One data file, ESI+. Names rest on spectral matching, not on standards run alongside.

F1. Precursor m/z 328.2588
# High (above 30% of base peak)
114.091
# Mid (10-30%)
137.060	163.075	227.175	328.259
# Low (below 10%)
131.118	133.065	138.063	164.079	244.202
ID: Ion C17H34N3O3+, likely [M+H]+ of C17H33N3O3; structure open. Elutes at 200 s.
Annotated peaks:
- m/z 114.091 C6H12NO+
- m/z 131.118 C6H15N2O+
- m/z 133.065 C9H9O+
- m/z 137.060 C8H9O2+
- m/z 163.075 C10H11O2+
- m/z 227.175 C12H23N2O2+
- m/z 244.202 C12H26N3O2+
- m/z 328.259 precursor

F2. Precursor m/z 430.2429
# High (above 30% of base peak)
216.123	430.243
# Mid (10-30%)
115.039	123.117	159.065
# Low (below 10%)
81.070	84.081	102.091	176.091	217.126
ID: Composition C21H36NO8+; not identified further. Likely class: Carboxylic acids and derivatives. Elutes at 201 s.
Annotated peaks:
- m/z 81.070 C6H9+
- m/z 84.081 C5H10N+
- m/z 102.091 C5H12NO+
- m/z 115.039 C5H7O3+
- m/z 123.117 C9H15+
- m/z 159.065 C7H11O4+
- m/z 176.091 C7H14NO4+
- m/z 216.123 C10H18NO4+
- m/z 430.243 precursor

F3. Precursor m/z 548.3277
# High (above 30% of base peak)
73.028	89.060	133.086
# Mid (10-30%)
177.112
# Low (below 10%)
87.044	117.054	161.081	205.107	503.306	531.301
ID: Ion C23H50NO13+, likely [M+NH4]+ of C23H46O13; structure open. Likely class: Carboxylic acids and derivatives. Elutes at 206 s.
Candidates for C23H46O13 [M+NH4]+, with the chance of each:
- O=COCCOCCOCCOCCOCCOCCOCCOCCOCCOCCOCCO (in silico) 0.20
- something else 0.80
Annotated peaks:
- m/z 73.028 C3H5O2+
- m/z 87.044 C4H7O2+
- m/z 89.060 C4H9O2+
- m/z 133.086 C6H13O3+
- m/z 177.112 C8H17O4+
- m/z 205.107 C9H17O5+
- m/z 503.306 C22H47O12+
- m/z 531.301 C23H47O13+

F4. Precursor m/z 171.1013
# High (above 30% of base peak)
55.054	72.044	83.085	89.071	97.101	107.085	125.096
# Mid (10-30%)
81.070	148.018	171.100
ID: Composition C9H15O3+; not identified further. Elutes at 210 s.
Annotated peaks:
- m/z 55.054 C4H7+
- m/z 81.070 C6H9+
- m/z 83.085 C6H11+
- m/z 97.101 C7H13+
- m/z 107.085 C8H11+
- m/z 125.096 C8H13O+
- m/z 171.100 precursor

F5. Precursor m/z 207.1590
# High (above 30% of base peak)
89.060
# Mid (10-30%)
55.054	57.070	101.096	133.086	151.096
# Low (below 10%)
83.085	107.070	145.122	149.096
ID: Composition C10H23O4+; not identified further. Likely class: Organooxygen compounds. Elutes at 210 s.
Annotated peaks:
- m/z 55.054 C4H7+
- m/z 57.070 C4H9+
- m/z 83.085 C6H11+
- m/z 89.060 C4H9O2+
- m/z 101.096 C6H13O+
- m/z 133.086 C6H13O3+
- m/z 151.096 C6H15O4+

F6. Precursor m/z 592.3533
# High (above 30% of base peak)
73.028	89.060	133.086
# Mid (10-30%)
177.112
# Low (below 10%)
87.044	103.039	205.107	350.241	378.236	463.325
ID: Ion C25H54NO14+, likely [M+NH4]+ of C25H50O14; structure open. Likely class: Carboxylic acids and derivatives. Elutes at 212 s.
Candidates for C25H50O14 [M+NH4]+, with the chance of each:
- O=COCCOCCOCCOCCOCCOCCOCCOCCOCCOCCOCCOCCO (in silico) 0.19
- COC(=O)COCCOCCOCCOCCOCCOCCOCCOCCOCCOCCOCCO 0.05
- O=C(O)CCOCCOCCOCCOCCOCCOCCOCCOCCOCCOCCOCCO 0.04
- something else 0.72
Annotated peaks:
- m/z 73.028 C3H5O2+
- m/z 87.044 C4H7O2+
- m/z 89.060 C4H9O2+
- m/z 103.039 C4H7O3+
- m/z 133.086 C6H13O3+
- m/z 177.112 C8H17O4+
- m/z 205.107 C9H17O5+
- m/z 463.325 C24H47O8+

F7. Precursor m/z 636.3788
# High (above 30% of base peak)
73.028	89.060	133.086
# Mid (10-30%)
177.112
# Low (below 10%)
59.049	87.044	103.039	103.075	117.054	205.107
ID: Ion C27H58NO15+, likely [M+NH4]+ of C27H54O15; structure open. Likely class: Carboxylic acids and derivatives. Elutes at 217 s.
Candidates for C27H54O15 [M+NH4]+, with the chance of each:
- O=C(O)CCOCCOCCOCCOCCOCCOCCOCCOCCOCCOCCOCCOCCO 0.16
- O=COCCOCCOCCOCCOCCOCCOCCOCCOCCOCCOCCOCCOCCO (in silico) 0.11
- COC(=O)COCCOCCOCCOCCOCCOCCOCCOCCOCCOCCOCCOCCO 0.07
- something else 0.66
Annotated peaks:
- m/z 59.049 C3H7O+
- m/z 73.028 C3H5O2+
- m/z 87.044 C4H7O2+
- m/z 89.060 C4H9O2+
- m/z 103.039 C4H7O3+
- m/z 103.075 C5H11O2+
- m/z 117.054 C5H9O3+
- m/z 133.086 C6H13O3+
- m/z 177.112 C8H17O4+
- m/z 205.107 C9H17O5+

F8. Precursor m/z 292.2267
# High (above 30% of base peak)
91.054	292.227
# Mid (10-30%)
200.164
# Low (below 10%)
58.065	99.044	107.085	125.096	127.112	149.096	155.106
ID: Composition C18H30NO2+; not identified further. Elutes at 223 s.
Annotated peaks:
- m/z 58.065 C3H8N+
- m/z 91.054 C7H7+
- m/z 99.044 C5H7O2+
- m/z 107.085 C8H11+
- m/z 125.096 C8H13O+
- m/z 127.112 C8H15O+
- m/z 149.096 C10H13O+
- m/z 155.106 C9H15O2+
- m/z 200.164 C11H22NO2+
- m/z 292.227 precursor

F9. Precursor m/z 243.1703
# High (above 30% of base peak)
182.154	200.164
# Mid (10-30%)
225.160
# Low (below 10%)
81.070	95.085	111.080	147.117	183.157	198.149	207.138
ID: Ion C12H23N2O3+, likely [M+H]+ of C12H22N2O3; structure open. Elutes at 223 s.
Annotated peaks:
- m/z 81.070 C6H9+
- m/z 95.085 C7H11+
- m/z 111.080 C7H11O+
- m/z 147.117 C11H15+
- m/z 182.154 C11H20NO+
- m/z 198.149 C11H20NO2+
- m/z 200.164 C11H22NO2+
- m/z 225.160 C12H21N2O2+

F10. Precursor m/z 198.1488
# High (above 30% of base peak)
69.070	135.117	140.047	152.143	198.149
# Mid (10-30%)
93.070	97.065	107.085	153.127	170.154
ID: Composition C11H20NO2+; not identified further. Elutes at 226 s.
Annotated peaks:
- m/z 69.070 C5H9+
- m/z 93.070 C7H9+
- m/z 97.065 C6H9O+
- m/z 107.085 C8H11+
- m/z 135.117 C10H15+
- m/z 152.143 C10H18N+
- m/z 153.127 C10H17O+
- m/z 170.154 C10H20NO+
- m/z 198.149 precursor

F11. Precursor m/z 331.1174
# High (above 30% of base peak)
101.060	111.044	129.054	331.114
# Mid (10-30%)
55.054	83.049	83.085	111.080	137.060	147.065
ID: No confident match or formula. Elutes at 232 s.

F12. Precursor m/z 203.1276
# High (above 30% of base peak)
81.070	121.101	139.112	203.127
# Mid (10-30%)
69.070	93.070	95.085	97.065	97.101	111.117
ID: Tentative: Sebacic acid (C10H18O4, [M+H]+), OC(=O)CCCCCCCCC(=O)O, or a close isomer. Compound class: Lipids and lipid-like molecules / Fatty Acyls. Elutes at 237 s.
Annotated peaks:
- m/z 69.070 C5H9+
- m/z 81.070 C6H9+
- m/z 93.070 C7H9+
- m/z 95.085 C7H11+
- m/z 97.065 C6H9O+
- m/z 97.101 C7H13+
- m/z 111.117 C8H15+
- m/z 121.101 C9H13+
- m/z 139.112 C9H15O+
- m/z 203.127 precursor

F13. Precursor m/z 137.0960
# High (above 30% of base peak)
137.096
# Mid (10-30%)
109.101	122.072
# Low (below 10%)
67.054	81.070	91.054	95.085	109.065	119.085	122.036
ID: Composition C9H13O+; not identified further. Elutes at 239 s.
Annotated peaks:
- m/z 67.054 C5H7+
- m/z 81.070 C6H9+
- m/z 91.054 C7H7+
- m/z 95.085 C7H11+
- m/z 109.065 C7H9O+
- m/z 109.101 C8H13+
- m/z 119.085 C9H11+
- m/z 122.072 C8H10O+•
- m/z 137.096 precursor

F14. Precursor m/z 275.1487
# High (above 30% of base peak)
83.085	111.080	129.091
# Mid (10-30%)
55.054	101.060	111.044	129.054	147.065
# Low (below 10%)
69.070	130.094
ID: Ion C13H23O6+, likely [M+H]+ of C13H22O6; structure open. Elutes at 242 s.
Annotated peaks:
- m/z 55.054 C4H7+
- m/z 69.070 C5H9+
- m/z 83.085 C6H11+
- m/z 101.060 C5H9O2+
- m/z 111.044 C6H7O2+
- m/z 111.080 C7H11O+
- m/z 129.054 C6H9O3+
- m/z 129.091 C7H13O2+
- m/z 147.065 C6H11O4+

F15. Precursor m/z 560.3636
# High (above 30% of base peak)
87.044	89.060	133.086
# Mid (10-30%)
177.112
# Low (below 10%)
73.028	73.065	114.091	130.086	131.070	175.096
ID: Ion C25H54NO12+, likely [M+NH4]+ of C25H50O12; structure open. Likely class: Organooxygen compounds. Elutes at 250 s.
Candidates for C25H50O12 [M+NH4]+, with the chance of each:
- C=CCOCCOCCOCCOCCOCCOCCOCCOCCOCCOCCOCCO 0.44
- CC(C)(C)OC(=O)CCOCCOCCOCCOCCOCCOCCOCCOCCOCCO 0.05
- C=C(C)OCCOCCOCCOCCOCCOCCOCCOCCOCCOCCOCCO (in silico) 0.03
- something else 0.48
Annotated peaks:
- m/z 73.028 C3H5O2+
- m/z 87.044 C4H7O2+
- m/z 89.060 C4H9O2+
- m/z 131.070 C6H11O3+
- m/z 133.086 C6H13O3+
- m/z 175.096 C8H15O4+
- m/z 177.112 C8H17O4+

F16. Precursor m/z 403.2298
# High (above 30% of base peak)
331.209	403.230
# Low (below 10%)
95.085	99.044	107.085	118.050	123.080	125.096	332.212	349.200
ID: Ion C18H36NaO8+, likely [M+Na]+ of C18H36O8; structure open. Likely class: Carboxylic acids and derivatives. Elutes at 250 s.
Candidates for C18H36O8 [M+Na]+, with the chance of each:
- CCC(C)COCCOCCOCCOCCOCCOCCC(=O)O 0.30
- CCCCCOCCOCCOCCOCCOCCOCCC(=O)O 0.30
- something else 0.40
Annotated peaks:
- m/z 331.209 C15H32NaO6+
- m/z 403.230 precursor

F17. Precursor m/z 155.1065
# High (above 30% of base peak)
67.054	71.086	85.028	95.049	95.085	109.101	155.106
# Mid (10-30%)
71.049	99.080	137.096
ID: Composition C9H15O2+; not identified further. Elutes at 250 s.
Annotated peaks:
- m/z 67.054 C5H7+
- m/z 71.049 C4H7O+
- m/z 71.086 C5H11+
- m/z 85.028 C4H5O2+
- m/z 95.049 C6H7O+
- m/z 95.085 C7H11+
- m/z 99.080 C6H11O+
- m/z 109.101 C8H13+
- m/z 137.096 C9H13O+
- m/z 155.106 precursor

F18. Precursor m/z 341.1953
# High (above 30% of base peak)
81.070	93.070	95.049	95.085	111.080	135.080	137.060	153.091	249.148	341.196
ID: Composition C18H29O6+; not identified further. Elutes at 252 s.
Annotated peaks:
- m/z 81.070 C6H9+
- m/z 93.070 C7H9+
- m/z 95.049 C6H7O+
- m/z 95.085 C7H11+
- m/z 111.080 C7H11O+
- m/z 135.080 C9H11O+
- m/z 137.060 C8H9O2+
- m/z 153.091 C9H13O2+
- m/z 249.148 C15H21O3+
- m/z 341.196 precursor

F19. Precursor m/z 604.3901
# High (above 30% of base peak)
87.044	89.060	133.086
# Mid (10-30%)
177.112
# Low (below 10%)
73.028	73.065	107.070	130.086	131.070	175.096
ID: Ion C27H58NO13+, likely [M+NH4]+ of C27H54O13; structure open. Elutes at 253 s.
Candidates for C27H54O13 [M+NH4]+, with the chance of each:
- CC(C)(C)OC(=O)CCOCCOCCOCCOCCOCCOCCOCCOCCOCCOCCO 0.29
- C=CCOCCOCCOCCOCCOCCOCCOCCOCCOCCOCCOCCOCCO 0.14
- COC(=O)CCOCCOCCOCCOCCOCCOCCOCCOCCOCCOCCOC(C)C 0.08
- something else 0.49
Annotated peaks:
- m/z 73.028 C3H5O2+
- m/z 87.044 C4H7O2+
- m/z 89.060 C4H9O2+
- m/z 131.070 C6H11O3+
- m/z 133.086 C6H13O3+
- m/z 175.096 C8H15O4+
- m/z 177.112 C8H17O4+

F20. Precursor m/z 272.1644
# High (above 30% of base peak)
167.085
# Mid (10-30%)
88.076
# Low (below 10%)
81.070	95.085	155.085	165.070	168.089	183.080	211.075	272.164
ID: C17H21NO2, [M+H]+: Diphenhydramine-N-oxide or an isomer (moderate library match). C[N+](C)([O-])CCOC(c1ccccc1)c1ccccc1. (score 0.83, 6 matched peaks). Elutes at 254 s.
Annotated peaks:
- m/z 88.076 C4H10NO+
- m/z 155.085 C12H11+
- m/z 167.085 C13H11+
- m/z 272.164 precursor

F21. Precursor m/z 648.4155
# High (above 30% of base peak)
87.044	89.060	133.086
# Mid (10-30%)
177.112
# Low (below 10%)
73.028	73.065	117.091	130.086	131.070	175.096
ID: Ion C29H62NO14+, likely [M+NH4]+ of C29H58O14; structure open. Elutes at 256 s.
Candidates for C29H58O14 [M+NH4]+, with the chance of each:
- COC(=O)CCOCCOCCOCCOCCOCCOCCOCCOCCOCCOCCOCCOC(C)C 0.24
- C=CCOCCOCCOCCOCCOCCOCCOCCOCCOCCOCCOCCOCCOCCO 0.20
- CC(C)(C)OC(=O)CCOCCOCCOCCOCCOCCOCCOCCOCCOCCOCCOCCO 0.07
- something else 0.49
Annotated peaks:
- m/z 73.028 C3H5O2+
- m/z 87.044 C4H7O2+
- m/z 89.060 C4H9O2+
- m/z 131.070 C6H11O3+
- m/z 133.086 C6H13O3+
- m/z 175.096 C8H15O4+
- m/z 177.112 C8H17O4+

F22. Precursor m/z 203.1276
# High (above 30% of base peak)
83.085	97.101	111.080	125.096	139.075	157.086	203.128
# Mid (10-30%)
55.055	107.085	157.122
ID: Composition C10H19O4+; not identified further. Elutes at 260 s.
Annotated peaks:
- m/z 55.055 C4H7+
- m/z 83.085 C6H11+
- m/z 97.101 C7H13+
- m/z 107.085 C8H11+
- m/z 111.080 C7H11O+
- m/z 125.096 C8H13O+
- m/z 139.075 C8H11O2+
- m/z 157.086 C8H13O3+
- m/z 157.122 C9H17O2+
- m/z 203.128 precursor

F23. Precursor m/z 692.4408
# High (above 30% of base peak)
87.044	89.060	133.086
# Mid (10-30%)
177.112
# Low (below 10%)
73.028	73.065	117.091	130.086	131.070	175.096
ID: Ion C31H66NO15+, likely [M+NH4]+ of C31H62O15; structure open. Elutes at 260 s.
Candidates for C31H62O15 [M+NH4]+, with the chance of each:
- C=CCOCCOCCOCCOCCOCCOCCOCCOCCOCCOCCOCCOCCOCCOCCO 0.26
- CC(C)(C)OC(=O)CCOCCOCCOCCOCCOCCOCCOCCOCCOCCOCCOCCOCCO 0.20
- COC(=O)CCOCCOCCOCCOCCOCCOCCOCCOCCOCCOCCOCCOCCOC(C)C 0.05
- something else 0.49
Annotated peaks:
- m/z 73.028 C3H5O2+
- m/z 73.065 C4H9O+
- m/z 87.044 C4H7O2+
- m/z 89.060 C4H9O2+
- m/z 117.091 C6H13O2+
- m/z 131.070 C6H11O3+
- m/z 133.086 C6H13O3+
- m/z 175.096 C8H15O4+
- m/z 177.112 C8H17O4+

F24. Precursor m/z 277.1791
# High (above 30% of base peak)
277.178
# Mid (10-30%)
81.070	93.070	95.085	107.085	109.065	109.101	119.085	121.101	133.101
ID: Composition C17H25O3+; not identified further. Elutes at 262 s.
Annotated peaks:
- m/z 81.070 C6H9+
- m/z 93.070 C7H9+
- m/z 95.085 C7H11+
- m/z 107.085 C8H11+
- m/z 109.065 C7H9O+
- m/z 109.101 C8H13+
- m/z 119.085 C9H11+
- m/z 121.101 C9H13+
- m/z 133.101 C10H13+
- m/z 277.178 precursor

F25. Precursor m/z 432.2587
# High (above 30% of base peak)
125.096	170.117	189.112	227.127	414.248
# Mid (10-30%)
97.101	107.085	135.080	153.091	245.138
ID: Composition C21H38NO8+; not identified further. Elutes at 264 s.
Annotated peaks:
- m/z 97.101 C7H13+
- m/z 107.085 C8H11+
- m/z 125.096 C8H13O+
- m/z 135.080 C9H11O+
- m/z 153.091 C9H13O2+
- m/z 170.117 C9H16NO2+
- m/z 189.112 C9H17O4+
- m/z 227.127 C12H19O4+
- m/z 245.138 C12H21O5+
- m/z 414.248 C21H36NO7+

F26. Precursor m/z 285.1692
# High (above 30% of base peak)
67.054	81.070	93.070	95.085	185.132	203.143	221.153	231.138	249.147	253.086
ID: Ion C15H25O5+, likely [M+H]+ of C15H24O5; structure open. Elutes at 271 s.
Annotated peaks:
- m/z 67.054 C5H7+
- m/z 81.070 C6H9+
- m/z 93.070 C7H9+
- m/z 95.085 C7H11+
- m/z 185.132 C14H17+
- m/z 203.143 C14H19O+
- m/z 221.153 C14H21O2+
- m/z 231.138 C15H19O2+
- m/z 249.147 C15H21O3+

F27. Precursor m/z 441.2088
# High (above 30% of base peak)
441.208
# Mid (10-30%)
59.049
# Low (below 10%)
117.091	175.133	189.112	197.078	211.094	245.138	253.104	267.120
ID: Ion C20H34NaO9+, likely [M+Na]+ of C20H34O9; structure open. Elutes at 272 s.
Annotated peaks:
- m/z 59.049 C3H7O+
- m/z 117.091 C6H13O2+
- m/z 175.133 C9H19O3+
- m/z 189.112 C9H17O4+
- m/z 197.078 C8H14NaO4+
- m/z 211.094 C9H16NaO4+
- m/z 245.138 C12H21O5+
- m/z 253.104 C11H18NaO5+
- m/z 267.120 C12H20NaO5+
- m/z 441.208 precursor

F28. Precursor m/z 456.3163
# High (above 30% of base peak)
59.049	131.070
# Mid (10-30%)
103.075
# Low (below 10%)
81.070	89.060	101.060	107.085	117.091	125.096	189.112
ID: Ion C21H46NO9+, likely [M+NH4]+ of C21H42O9; structure open. Elutes at 273 s.
Candidates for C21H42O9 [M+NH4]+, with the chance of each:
- CC(O)COC(C)COC(C)COC(C)COC(C)COC(C)COC(C)C(=O)O (in silico) 0.15
- CC(O)COC(C)COC(C)COC(C)COC(C)COC(C)COCCC(=O)O 0.05
- something else 0.80
Annotated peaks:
- m/z 59.049 C3H7O+
- m/z 81.070 C6H9+
- m/z 89.060 C4H9O2+
- m/z 101.060 C5H9O2+
- m/z 103.075 C5H11O2+
- m/z 107.085 C8H11+
- m/z 117.091 C6H13O2+
- m/z 125.096 C8H13O+
- m/z 131.070 C6H11O3+
- m/z 189.112 C9H17O4+

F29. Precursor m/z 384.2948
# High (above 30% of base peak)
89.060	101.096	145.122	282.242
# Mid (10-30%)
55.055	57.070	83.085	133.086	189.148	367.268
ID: Composition C18H42NO7+; not identified further. Likely class: Organooxygen compounds. Elutes at 274 s.
Annotated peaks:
- m/z 55.055 C4H7+
- m/z 57.070 C4H9+
- m/z 83.085 C6H11+
- m/z 89.060 C4H9O2+
- m/z 101.096 C6H13O+
- m/z 133.086 C6H13O3+
- m/z 145.122 C8H17O2+
- m/z 189.148 C10H21O3+
- m/z 282.242 C17H32NO2+
- m/z 367.268 C18H39O7+

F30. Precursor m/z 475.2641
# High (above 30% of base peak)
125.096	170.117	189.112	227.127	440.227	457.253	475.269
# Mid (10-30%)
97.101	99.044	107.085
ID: No confident match or formula. Elutes at 280 s.

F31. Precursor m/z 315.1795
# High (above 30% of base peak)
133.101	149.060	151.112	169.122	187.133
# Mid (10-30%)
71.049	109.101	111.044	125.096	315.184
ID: Ion formula probably C16H27O6+. Elutes at 281 s.
Annotated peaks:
- m/z 71.049 C4H7O+
- m/z 109.101 C8H13+
- m/z 111.044 C6H7O2+
- m/z 125.096 C8H13O+
- m/z 133.101 C10H13+
- m/z 149.060 C9H9O2+
- m/z 151.112 C10H15O+
- m/z 169.122 C10H17O2+
- m/z 187.133 C10H19O3+

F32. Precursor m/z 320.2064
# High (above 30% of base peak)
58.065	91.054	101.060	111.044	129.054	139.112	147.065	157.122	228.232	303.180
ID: Composition C15H30NO6+; not identified further. Elutes at 285 s.
Annotated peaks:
- m/z 91.054 C7H7+
- m/z 101.060 C5H9O2+
- m/z 111.044 C6H7O2+
- m/z 129.054 C6H9O3+
- m/z 139.112 C9H15O+
- m/z 147.065 C6H11O4+
- m/z 157.122 C9H17O2+
- m/z 303.180 C15H27O6+

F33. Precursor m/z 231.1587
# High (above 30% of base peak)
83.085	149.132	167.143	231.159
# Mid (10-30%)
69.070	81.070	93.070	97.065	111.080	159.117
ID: Level 2: Dodecanedioic acid | C12H22O4 | [M+H]+ | O=C(O)CCCCCCCCCCC(=O)O Chain isomers are possible. (Lipids and lipid-like molecules > Fatty Acyls). Elutes at 285 s.
Annotated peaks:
- m/z 69.070 C5H9+
- m/z 81.070 C6H9+
- m/z 83.085 C6H11+
- m/z 93.070 C7H9+
- m/z 97.065 C6H9O+
- m/z 111.080 C7H11O+
- m/z 149.132 C11H17+
- m/z 159.117 C12H15+
- m/z 167.143 C11H19O+
- m/z 231.159 precursor

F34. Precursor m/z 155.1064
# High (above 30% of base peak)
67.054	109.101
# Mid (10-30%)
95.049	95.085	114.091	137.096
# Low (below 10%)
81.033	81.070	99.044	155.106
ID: Composition C9H15O2+; not identified further. Elutes at 287 s.
Annotated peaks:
- m/z 67.054 C5H7+
- m/z 81.033 C5H5O+
- m/z 81.070 C6H9+
- m/z 95.049 C6H7O+
- m/z 95.085 C7H11+
- m/z 99.044 C5H7O2+
- m/z 109.101 C8H13+
- m/z 137.096 C9H13O+
- m/z 155.106 precursor

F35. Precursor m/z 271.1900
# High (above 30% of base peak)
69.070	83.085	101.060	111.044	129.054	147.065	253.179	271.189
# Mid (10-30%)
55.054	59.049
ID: Composition C15H27O4+; not identified further. Elutes at 290 s.
Candidates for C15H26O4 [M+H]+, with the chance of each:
- 6-[(Z)-non-3-enoxy]-6-oxohexanoic acid, CCCCCC=CCCOC(=O)CCCCC(=O)O 0.23
- 1,8-dioxacycloheptadecane-2,7-dione, O=C1CCCCC(=O)OCCCCCCCCCO1 0.07
- something else 0.70
Annotated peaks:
- m/z 55.054 C4H7+
- m/z 59.049 C3H7O+
- m/z 69.070 C5H9+
- m/z 83.085 C6H11+
- m/z 101.060 C5H9O2+
- m/z 111.044 C6H7O2+
- m/z 129.054 C6H9O3+
- m/z 147.065 C6H11O4+
- m/z 253.179 C15H25O3+
- m/z 271.189 precursor

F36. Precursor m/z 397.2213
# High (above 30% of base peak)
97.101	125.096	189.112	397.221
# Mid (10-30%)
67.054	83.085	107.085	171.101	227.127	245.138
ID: Ion formula probably C21H33O7+. Another ion of the same compound would help confirm this. Elutes at 290 s.
Annotated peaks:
- m/z 67.054 C5H7+
- m/z 83.085 C6H11+
- m/z 97.101 C7H13+
- m/z 107.085 C8H11+
- m/z 125.096 C8H13O+
- m/z 171.101 C9H15O3+
- m/z 189.112 C9H17O4+
- m/z 227.127 C12H19O4+
- m/z 245.138 C12H21O5+
- m/z 397.221 precursor

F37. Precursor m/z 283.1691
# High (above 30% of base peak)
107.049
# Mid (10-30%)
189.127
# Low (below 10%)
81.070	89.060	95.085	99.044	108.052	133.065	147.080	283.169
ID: Composition C19H23O2+; not identified further. Elutes at 291 s.
Candidates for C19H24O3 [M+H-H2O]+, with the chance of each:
- Centrolobol, Oc1ccc(CCCCC(O)CCc2ccc(O)cc2)cc1 0.10
- something else 0.90
Annotated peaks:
- m/z 99.044 C5H7O2+
- m/z 107.049 C7H7O+
- m/z 133.065 C9H9O+
- m/z 147.080 C10H11O+
- m/z 189.127 C13H17O+
- m/z 283.169 precursor

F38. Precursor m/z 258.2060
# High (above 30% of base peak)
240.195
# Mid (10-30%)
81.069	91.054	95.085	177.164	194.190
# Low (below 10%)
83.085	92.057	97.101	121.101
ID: Ion C14H28NO3+, likely [M+H]+ of C14H27NO3; structure open. Likely class: Fatty Acyls. Elutes at 293 s.
Candidates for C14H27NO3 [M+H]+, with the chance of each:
- 14-amino-14-oxotetradecanoic acid, NC(=O)CCCCCCCCCCCCC(=O)O (in silico) 0.16
- something else 0.84
Annotated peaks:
- m/z 81.069 C6H9+
- m/z 83.085 C6H11+
- m/z 91.054 C7H7+
- m/z 95.085 C7H11+
- m/z 97.101 C7H13+
- m/z 121.101 C9H13+
- m/z 177.164 C13H21+
- m/z 194.190 C13H24N+
- m/z 240.195 C14H26NO2+

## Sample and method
MS platform: Q Exactive
Preparation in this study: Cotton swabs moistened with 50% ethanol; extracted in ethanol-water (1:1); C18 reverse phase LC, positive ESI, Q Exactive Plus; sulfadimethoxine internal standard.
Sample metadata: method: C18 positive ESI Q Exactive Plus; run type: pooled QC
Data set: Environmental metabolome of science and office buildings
Tags: built environment
Repository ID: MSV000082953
